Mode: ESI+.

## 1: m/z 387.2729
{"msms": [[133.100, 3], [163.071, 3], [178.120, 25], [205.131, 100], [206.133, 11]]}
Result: Composition C20H36N4NaO2+; not identified further. Confidence 0.98. Elutes at 212 s.
Fragment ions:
178.120 C9H17NNaO+
205.131 C10H18N2NaO+

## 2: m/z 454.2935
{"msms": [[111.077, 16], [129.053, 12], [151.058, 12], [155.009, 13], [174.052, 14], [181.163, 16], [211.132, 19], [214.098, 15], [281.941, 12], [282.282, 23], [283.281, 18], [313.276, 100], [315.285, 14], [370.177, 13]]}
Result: lysophosphatidylethanolamine; LPE 16:0; C21H44NO7P; [M+H]+. The spectrum gives chain length, not branching or attachment site. Elutes at 360 s.
Fragment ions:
155.009 C3H8O5P+
174.052 C3H13NO5P+
211.132 C12H19O3+
313.276 C19H37O3+

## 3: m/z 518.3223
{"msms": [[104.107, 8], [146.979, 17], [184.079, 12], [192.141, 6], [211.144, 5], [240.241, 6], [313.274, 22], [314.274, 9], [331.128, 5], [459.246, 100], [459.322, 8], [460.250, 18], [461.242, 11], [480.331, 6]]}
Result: [M+Na]+ of LPC 16:0, C24H50NO7P. Confidence 0.90. Elutes at 362 s.
Fragment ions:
104.107 C5H14NO+
313.274 C19H37O3+
331.128 C13H25NaO6P+
459.246 C21H41NaO7P+
459.322 C23H49NaO5P+

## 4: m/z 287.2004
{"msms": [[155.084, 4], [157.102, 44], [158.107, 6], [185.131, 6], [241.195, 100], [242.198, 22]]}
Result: Tentative composition C19H27O2+. Confidence 0.61. Elutes at 402 s.
Fragment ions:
157.102 C12H13+
185.131 C14H17+
241.195 C18H25+

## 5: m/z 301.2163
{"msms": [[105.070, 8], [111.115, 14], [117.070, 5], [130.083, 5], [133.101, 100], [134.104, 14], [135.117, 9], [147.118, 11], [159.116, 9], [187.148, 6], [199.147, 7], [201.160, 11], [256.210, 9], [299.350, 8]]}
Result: Composition C20H29O2+; not identified further. Confidence 0.97. Elutes at 415 s.
Fragment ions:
105.070 C8H9+
117.070 C9H9+
133.101 C10H13+
135.117 C10H15+
159.116 C12H15+
187.148 C14H19+
199.147 C15H19+

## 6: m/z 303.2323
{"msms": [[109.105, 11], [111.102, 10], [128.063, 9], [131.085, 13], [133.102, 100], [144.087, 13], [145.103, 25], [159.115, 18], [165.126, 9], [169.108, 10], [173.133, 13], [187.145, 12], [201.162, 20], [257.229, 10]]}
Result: Composition C20H31O2+; not identified further. Confidence 0.99. Elutes at 417 s.
Fragment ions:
131.085 C10H11+
133.102 C10H13+
165.126 C11H17O+
173.133 C13H17+
201.162 C15H21+

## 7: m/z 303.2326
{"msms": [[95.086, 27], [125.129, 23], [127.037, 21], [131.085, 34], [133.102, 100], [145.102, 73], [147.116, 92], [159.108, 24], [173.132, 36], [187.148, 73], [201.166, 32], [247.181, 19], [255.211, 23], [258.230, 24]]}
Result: Composition C20H31O2+; not identified further. Confidence 0.99. Elutes at 418 s.
Fragment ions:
95.086 C7H11+
131.085 C10H11+
133.102 C10H13+
145.102 C11H13+
147.116 C11H15+
173.132 C13H17+
187.148 C14H19+
255.211 C19H27+

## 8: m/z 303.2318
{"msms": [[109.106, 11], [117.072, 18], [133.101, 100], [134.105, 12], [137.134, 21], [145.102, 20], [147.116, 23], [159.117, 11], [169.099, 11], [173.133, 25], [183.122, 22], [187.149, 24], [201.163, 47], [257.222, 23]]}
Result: Composition C20H31O2+; not identified further. Confidence 1.00. Elutes at 420 s.
Fragment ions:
133.101 C10H13+
145.102 C11H13+
147.116 C11H15+
159.117 C12H15+
173.133 C13H17+
187.149 C14H19+
201.163 C15H21+

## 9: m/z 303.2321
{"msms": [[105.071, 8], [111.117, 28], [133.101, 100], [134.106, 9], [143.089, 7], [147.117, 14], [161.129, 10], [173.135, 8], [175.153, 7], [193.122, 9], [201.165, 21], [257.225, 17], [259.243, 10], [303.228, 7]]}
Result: Composition C20H31O2+; not identified further. Likely class: Prenol lipids. Confidence 1.00. Elutes at 422 s.
Fragment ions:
105.071 C8H9+
111.117 C8H15+
133.101 C10H13+
147.117 C11H15+
193.122 C12H17O2+
201.165 C15H21+
257.225 C19H29+
259.243 C19H31+
303.228 C20H31O2+ precursor

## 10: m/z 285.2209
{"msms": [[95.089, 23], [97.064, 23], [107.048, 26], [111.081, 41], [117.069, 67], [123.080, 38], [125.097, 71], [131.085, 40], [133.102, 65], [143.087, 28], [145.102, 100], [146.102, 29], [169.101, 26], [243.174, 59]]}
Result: Composition C20H29O+; not identified further. Confidence 0.98. Elutes at 432 s.
Fragment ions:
97.064 C6H9O+
107.048 C7H7O+
111.081 C7H11O+
117.069 C9H9+
123.080 C8H11O+
125.097 C8H13O+
131.085 C10H11+
133.102 C10H13+
145.102 C11H13+
169.101 C13H13+
243.174 C17H23O+

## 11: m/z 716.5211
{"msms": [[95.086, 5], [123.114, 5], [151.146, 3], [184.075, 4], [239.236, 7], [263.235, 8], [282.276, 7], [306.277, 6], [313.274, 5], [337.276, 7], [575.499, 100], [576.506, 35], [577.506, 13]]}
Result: Lipid: PE 34:2 (C39H74NO8P, [M+H]+). Elutes at 471 s.
Fragment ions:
95.086 C7H11+
239.236 C16H31O+
263.235 C18H31O+
306.277 C20H36NO+
313.274 C19H37O3+
575.499 C37H67O4+

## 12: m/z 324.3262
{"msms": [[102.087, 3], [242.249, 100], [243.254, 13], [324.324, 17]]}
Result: Ion C21H42NO+, likely [M+H]+ of C21H41NO; structure open. Confidence 0.99. Elutes at 477 s.
Fragment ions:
242.249 C15H32NO+
324.324 C21H42NO+ precursor
Possible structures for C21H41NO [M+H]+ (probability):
CCCCCCCCCCCCCCC(=O)NC1CCCCC1 (in silico), p=23%
other, p=77%

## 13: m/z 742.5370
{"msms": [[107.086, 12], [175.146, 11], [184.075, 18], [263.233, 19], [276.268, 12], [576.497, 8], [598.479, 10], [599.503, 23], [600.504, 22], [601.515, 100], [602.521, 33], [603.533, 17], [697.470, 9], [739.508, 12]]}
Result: Composition C41H77NO8P+; not identified further. Likely class: Glycerophospholipids. Confidence 0.99. Elutes at 480 s.
Fragment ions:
107.086 C8H11+
184.075 C12H10NO+
276.268 C19H34N+
576.497 C36H66NO4+
599.503 C39H67O4+
601.515 C39H69O4+
603.533 C39H71O4+

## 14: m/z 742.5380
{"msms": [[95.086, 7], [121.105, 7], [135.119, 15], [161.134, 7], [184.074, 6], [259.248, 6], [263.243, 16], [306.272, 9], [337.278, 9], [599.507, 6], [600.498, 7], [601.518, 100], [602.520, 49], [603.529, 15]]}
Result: Composition C41H77NO8P+; not identified further. Likely class: Glycerophospholipids. Confidence 1.00. Elutes at 487 s.
Fragment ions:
95.086 C7H11+
161.134 C12H17+
599.507 C39H67O4+
600.498 C38H66NO4+
601.518 C39H69O4+

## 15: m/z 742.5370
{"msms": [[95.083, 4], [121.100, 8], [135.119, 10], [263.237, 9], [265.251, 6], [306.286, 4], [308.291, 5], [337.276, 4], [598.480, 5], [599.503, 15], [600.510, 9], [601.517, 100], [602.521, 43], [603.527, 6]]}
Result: PE 36:3, C41H76NO8P, [M+H]+; phosphatidylethanolamine by its class-specific fragments. Elutes at 488 s.
Fragment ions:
121.100 C9H13+
263.237 C18H31O+
265.251 C18H33O+
599.503 C39H67O4+
600.510 C35H71NO4P+
601.517 C39H69O4+

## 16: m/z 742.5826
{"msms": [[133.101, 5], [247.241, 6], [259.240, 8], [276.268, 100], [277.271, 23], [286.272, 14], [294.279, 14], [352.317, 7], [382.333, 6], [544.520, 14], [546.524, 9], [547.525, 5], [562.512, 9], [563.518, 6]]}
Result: [M+H]+ of HexCer 36:2;O3, C42H79NO9. Confidence 0.93. Elutes at 543 s.
Fragment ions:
133.101 C10H13+
247.241 C18H31+
259.240 C19H31+
276.268 C19H34N+
286.272 C17H36NO2+
294.279 C19H36NO+
382.333 C23H44NO3+
546.524 C36H68NO2+
547.525 C40H67+
563.518 C40H67O+

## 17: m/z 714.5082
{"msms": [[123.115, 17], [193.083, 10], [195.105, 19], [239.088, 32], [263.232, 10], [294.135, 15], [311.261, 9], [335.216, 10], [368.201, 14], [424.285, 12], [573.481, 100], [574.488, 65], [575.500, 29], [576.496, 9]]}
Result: Fragments are those of a phosphatidylethanolamine. Mass fits PE 34:3, C39H72NO8P, as [M+H]+. Elutes at 555 s.
Fragment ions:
294.135 C15H20NO5+
424.285 C20H43NO6P+
575.500 C37H67O4+
576.496 C36H66NO4+

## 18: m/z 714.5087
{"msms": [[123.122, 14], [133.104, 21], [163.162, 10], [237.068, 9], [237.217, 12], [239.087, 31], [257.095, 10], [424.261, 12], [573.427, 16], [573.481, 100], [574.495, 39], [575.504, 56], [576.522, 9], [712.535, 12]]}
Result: PE 34:3, C39H72NO8P, [M+H]+; phosphatidylethanolamine by its class-specific fragments. Elutes at 557 s.
Fragment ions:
237.068 C12H14O3P+
239.087 C19H11+
424.261 C23H39NO4P+
573.427 C32H62O6P+
574.495 C33H69NO4P+
575.504 C37H67O4+

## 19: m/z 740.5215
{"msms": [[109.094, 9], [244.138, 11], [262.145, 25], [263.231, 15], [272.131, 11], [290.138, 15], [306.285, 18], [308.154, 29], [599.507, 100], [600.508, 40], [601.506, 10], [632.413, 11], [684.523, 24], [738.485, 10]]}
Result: Lipid: PE 36:4 (C41H74NO8P, [M+H]+). Elutes at 567 s.
Fragment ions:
262.145 C15H20NO3+
599.507 C39H67O4+

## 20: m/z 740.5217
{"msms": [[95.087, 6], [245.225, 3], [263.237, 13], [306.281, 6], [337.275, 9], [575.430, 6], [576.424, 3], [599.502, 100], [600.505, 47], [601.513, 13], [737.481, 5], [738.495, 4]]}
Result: PE 36:4, C41H74NO8P, [M+H]+; phosphatidylethanolamine by its class-specific fragments. Only the total of carbons and double bonds is known. Elutes at 572 s.
Fragment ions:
263.237 C18H31O+
306.281 C20H36NO+
337.275 C21H37O3+
599.502 C39H67O4+

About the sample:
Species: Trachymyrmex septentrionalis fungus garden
MS platform: maXis
Study design: Fungus garden extracts from Trachymyrmex septentrionalis ant colonies were profiled by LC-MS/MS to test an ion identity networking workflow. The design is observational across colonies, with methanol blanks and a standard mix.
This injection: extract: dichloromethane-methanol 2:1; method: reverse phase C18, ESI positive, maXis Q-TOF; latitude and longitude as deposited: 33.08 N, 81.77 W; material: fungus garden
Project: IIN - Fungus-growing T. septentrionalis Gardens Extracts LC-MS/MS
